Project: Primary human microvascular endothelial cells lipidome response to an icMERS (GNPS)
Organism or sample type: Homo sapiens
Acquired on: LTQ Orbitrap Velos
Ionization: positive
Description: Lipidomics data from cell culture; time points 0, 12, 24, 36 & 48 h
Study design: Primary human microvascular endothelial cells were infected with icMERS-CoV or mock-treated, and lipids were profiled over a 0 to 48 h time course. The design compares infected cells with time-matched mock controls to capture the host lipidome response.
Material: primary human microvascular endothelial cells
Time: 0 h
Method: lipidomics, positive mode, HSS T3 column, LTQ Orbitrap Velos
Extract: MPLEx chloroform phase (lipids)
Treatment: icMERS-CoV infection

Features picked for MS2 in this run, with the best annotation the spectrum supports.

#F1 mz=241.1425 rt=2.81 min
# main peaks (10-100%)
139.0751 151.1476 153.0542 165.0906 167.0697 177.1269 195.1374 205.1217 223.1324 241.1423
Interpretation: C13H21O4+; most likely C13H20O4 as [M+H]+. No structure assigned. Confidence 0.94.
Fragment ions: 241.1423 = C13H21O4+ (precursor); 223.1324 = C13H19O3+ (H2O lost); 205.1217 = C13H17O2+ (2 H2O lost); 195.1374 = C12H19O2+ (CH2O2 lost); 177.1269 = C12H17O+ (CH2O2 + H2O lost); 167.0697 = C9H11O3+ (C4H10O lost); 165.0906 = C10H13O2+ (C3H8O2 lost); 153.0542 = C8H9O3+ (C5H12O lost); 151.1476 = C11H19+ (C2H2O4 lost); 139.0751 = C8H11O2+ (C5H10O2 lost)

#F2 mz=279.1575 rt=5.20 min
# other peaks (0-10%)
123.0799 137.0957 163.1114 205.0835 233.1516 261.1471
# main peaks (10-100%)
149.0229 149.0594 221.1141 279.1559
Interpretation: C16H23O4+; most likely C16H22O4 as [M+H]+. No structure assigned. Confidence 0.94.
Fragment ions: 279.1559 = C16H23O4+ (precursor); 261.1471 = C16H21O3+ (H2O lost); 233.1516 = C15H21O2+ (CH2O2 lost); 163.1114 = C11H15O+ (C5H8O3 lost); 149.0594 = C9H9O2+ (C7H14O2 lost); 149.0229 = C8H5O3+ (C8H18O lost); 137.0957 = C9H13O+ (C7H10O3 lost); 123.0799 = C8H11O+ (C8H12O3 lost)
Structure candidates for C16H22O4 [M+H]+, most likely first: Dibutyl phthalate, CCCCOC(=O)c1ccccc1C(=O)OCCCC, p=30%; Diisobutyl phthalate, CC(C)COC(=O)c1ccccc1C(=O)OCC(C)C, p=7%; MEHP, CCCCC(CC)COC(=O)c1ccccc1C(=O)O, p=6%; Octyl hydrogen phthalate, CCCCCCCCOC(=O)c1ccccc1C(=O)O, p=5%; other, p=52%

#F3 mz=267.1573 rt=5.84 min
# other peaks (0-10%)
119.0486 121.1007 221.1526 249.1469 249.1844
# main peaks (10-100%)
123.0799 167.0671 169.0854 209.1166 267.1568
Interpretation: Composition C15H23O4+; not identified further. Confidence 1.00.
Fragment ions: 267.1568 = C15H23O4+ (precursor); 249.1469 = C15H21O3+ (H2O lost); 221.1526 = C14H21O2+ (CH2O2 lost); 209.1166 = C12H17O3+ (C3H6O lost); 169.0854 = C9H13O3+ (C6H10O lost); 123.0799 = C8H11O+ (C7H12O3 lost); 121.1007 = C9H13+ (C6H10O4 lost); 119.0486 = C8H7O+ (C7H16O3 lost)

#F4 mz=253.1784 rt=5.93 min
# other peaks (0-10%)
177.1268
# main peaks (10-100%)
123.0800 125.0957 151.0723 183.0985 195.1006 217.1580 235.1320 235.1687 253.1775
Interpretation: C15H25O3+; most likely C15H24O3 as [M+H]+. No structure assigned. Confidence 0.93.
Fragment ions: 253.1775 = C15H25O3+ (precursor); 235.1687 = C15H23O2+ (H2O lost); 217.1580 = C15H21O+ (2 H2O lost); 195.1006 = C11H15O3+ (C4H10 lost); 177.1268 = C12H17O+ (C3H8O2 lost); 125.0957 = C8H13O+ (C7H12O2 lost); 123.0800 = C8H11O+ (C7H14O2 lost)

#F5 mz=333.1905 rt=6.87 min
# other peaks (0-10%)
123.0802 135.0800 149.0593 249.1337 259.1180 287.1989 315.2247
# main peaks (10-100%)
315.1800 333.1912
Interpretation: C17H25N4O3+; most likely C17H24N4O3 as [M+H]+. No structure assigned. Confidence 0.96.
Fragment ions: 333.1912 = C17H25N4O3+ (precursor); 315.1800 = C17H23N4O2+ (H2O lost); 259.1180 = C13H15N4O2+ (C4H10O lost); 249.1337 = C12H17N4O2+ (C5H8O lost); 149.0593 = C9H9O2+ (C8H16N4O lost)
Structure candidates for C17H24N4O3 [M+H]+, most likely first: CN(C)c1cc2c(cc1NC(=O)C(C)(C)C)n(C)c(=O)c(=O)n2C, p=13%; CC(C)c1cnc2c(c1NC(=O)C(C)(C)C)c(=O)n(C)c(=O)n2C, p=7%; CCCc1cnc2c(c1NC(=O)C(C)(C)C)c(=O)n(C)c(=O)n2C, p=5%; other, p=75%

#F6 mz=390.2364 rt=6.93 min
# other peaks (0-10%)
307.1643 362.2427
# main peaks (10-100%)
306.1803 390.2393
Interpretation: C21H32N3O4+; most likely C21H31N3O4 as [M+H]+. No structure assigned. Confidence 0.76.
Fragment ions: 390.2393 = C21H32N3O4+ (precursor); 306.1803 = C16H24N3O3+ (C5H8O lost)

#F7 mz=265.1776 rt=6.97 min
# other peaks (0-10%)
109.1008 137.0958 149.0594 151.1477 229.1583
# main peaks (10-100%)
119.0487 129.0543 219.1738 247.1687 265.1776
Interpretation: Composition C16H25O3+; not identified further. Confidence 1.00.
Fragment ions: 265.1776 = C16H25O3+ (precursor); 247.1687 = C16H23O2+ (H2O lost); 229.1583 = C16H21O+ (2 H2O lost); 219.1738 = C15H23O+ (CH2O2 lost); 151.1477 = C11H19+ (C5H6O3 lost); 149.0594 = C9H9O2+ (C7H16O lost); 137.0958 = C9H13O+ (C7H12O2 lost); 129.0543 = C6H9O3+ (C10H16 lost); 119.0487 = C8H7O+ (C8H18O2 lost); 109.1008 = C8H13+ (C8H12O3 lost)

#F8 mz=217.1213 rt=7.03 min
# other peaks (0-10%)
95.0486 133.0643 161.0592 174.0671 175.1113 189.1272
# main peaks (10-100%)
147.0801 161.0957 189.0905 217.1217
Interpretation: Composition C14H17O2+; not identified further. Confidence 0.99.
Fragment ions: 217.1217 = C14H17O2+ (precursor); 189.1272 = C13H17O+ (CO lost); 189.0905 = C12H13O2+ (C2H4 lost); 175.1113 = C12H15O+ (C2H2O lost); 161.0957 = C11H13O+ (C3H4O lost); 161.0592 = C10H9O2+ (C4H8 lost); 147.0801 = C10H11O+ (C4H6O lost); 133.0643 = C9H9O+ (C5H8O lost); 95.0486 = C6H7O+ (C8H10O lost)

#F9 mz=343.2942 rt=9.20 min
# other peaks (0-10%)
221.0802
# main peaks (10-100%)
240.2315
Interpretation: Composition C19H39N2O3+; not identified further. Class: Carboxylic acids and derivatives. Confidence 1.00.
Fragment ions: 240.2315 = C15H30NO+ (C4H9NO2 lost)

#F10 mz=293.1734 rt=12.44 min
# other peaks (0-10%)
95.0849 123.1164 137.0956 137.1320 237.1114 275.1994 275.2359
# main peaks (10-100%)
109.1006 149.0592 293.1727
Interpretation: Composition C17H25O4+; not identified further. Confidence 1.00.
Fragment ions: 293.1727 = C17H25O4+ (precursor); 237.1114 = C13H17O4+ (C4H8 lost); 149.0592 = C9H9O2+ (C8H16O2 lost); 137.1320 = C10H17+ (C7H8O4 lost); 137.0956 = C9H13O+ (C8H12O3 lost); 123.1164 = C9H15+ (C8H10O4 lost); 109.1006 = C8H13+ (C9H12O4 lost); 95.0849 = C7H11+ (C10H14O4 lost)

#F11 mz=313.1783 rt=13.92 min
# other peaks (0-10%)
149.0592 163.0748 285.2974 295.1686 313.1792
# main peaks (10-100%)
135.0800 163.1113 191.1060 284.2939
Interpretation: Composition C20H25O3+; not identified further. Confidence 1.00.
Fragment ions: 313.1792 = C20H25O3+ (precursor); 191.1060 = C12H15O2+ (C8H10O lost); 163.1113 = C11H15O+ (C9H10O2 lost); 149.0592 = C9H9O2+ (C11H16O lost); 135.0800 = C9H11O+ (C11H14O2 lost)

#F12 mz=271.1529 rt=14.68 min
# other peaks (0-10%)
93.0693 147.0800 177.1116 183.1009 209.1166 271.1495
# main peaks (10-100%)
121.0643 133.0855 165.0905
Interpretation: Composition C14H23O5+; not identified further. Confidence 1.00.
Fragment ions: 209.1166 = C12H17O3+ (C2H6O2 lost); 165.0905 = C10H13O2+ (C4H10O3 lost); 147.0800 = C10H11O+ (C4H12O4 lost); 133.0855 = C6H13O3+ (C8H10O2 lost); 121.0643 = C8H9O+ (C6H14O4 lost); 93.0693 = C7H9+ (C7H14O5 lost)
